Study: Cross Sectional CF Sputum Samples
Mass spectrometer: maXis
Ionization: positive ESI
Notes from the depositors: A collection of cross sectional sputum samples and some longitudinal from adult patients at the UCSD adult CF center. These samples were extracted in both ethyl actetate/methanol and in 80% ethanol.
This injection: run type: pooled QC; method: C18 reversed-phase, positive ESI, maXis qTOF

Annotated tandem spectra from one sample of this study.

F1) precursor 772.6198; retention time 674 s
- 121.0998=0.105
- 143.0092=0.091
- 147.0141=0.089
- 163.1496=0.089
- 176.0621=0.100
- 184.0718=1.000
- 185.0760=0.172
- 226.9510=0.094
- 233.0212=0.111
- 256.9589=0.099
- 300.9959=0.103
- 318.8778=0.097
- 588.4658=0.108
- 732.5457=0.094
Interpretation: Lipid: PC O-36:2 (C44H86NO7P, [M+H]+). Sum composition; the individual chains are not resolved.
Peaks:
  233.0212 = C8H10O6P+
  143.0092 = C2H8O5P+

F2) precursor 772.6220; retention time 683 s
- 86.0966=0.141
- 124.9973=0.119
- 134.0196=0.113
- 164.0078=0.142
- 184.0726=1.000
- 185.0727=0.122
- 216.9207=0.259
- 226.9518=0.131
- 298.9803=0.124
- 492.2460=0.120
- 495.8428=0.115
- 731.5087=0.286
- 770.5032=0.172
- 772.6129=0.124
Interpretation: Level 3: PC O-36:2 | C44H86NO7P | [M+H]+. Only the total of carbons and double bonds is known.
Peaks:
  772.6129 = C44H87NO7P+ precursor
  86.0966 = C5H12N+

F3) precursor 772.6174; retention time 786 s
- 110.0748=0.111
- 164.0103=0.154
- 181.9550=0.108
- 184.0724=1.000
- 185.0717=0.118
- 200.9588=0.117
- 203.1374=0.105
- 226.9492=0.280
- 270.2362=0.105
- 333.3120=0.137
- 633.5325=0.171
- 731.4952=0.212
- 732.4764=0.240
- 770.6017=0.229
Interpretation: [M+H]+ of PC O-36:2, C44H86NO7P (rule-based lipid annotation). Only the total of carbons and double bonds is known.
Peaks:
  164.0103 = C4H7NO4P+

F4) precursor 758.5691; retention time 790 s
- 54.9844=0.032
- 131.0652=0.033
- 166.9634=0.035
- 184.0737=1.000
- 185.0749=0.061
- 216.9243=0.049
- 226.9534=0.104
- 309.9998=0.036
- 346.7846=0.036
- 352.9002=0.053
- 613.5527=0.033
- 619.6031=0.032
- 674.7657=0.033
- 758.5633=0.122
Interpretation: Fragments are those of a phosphatidylcholine. Mass fits PC 34:2, C42H80NO8P, as [M+H]+.
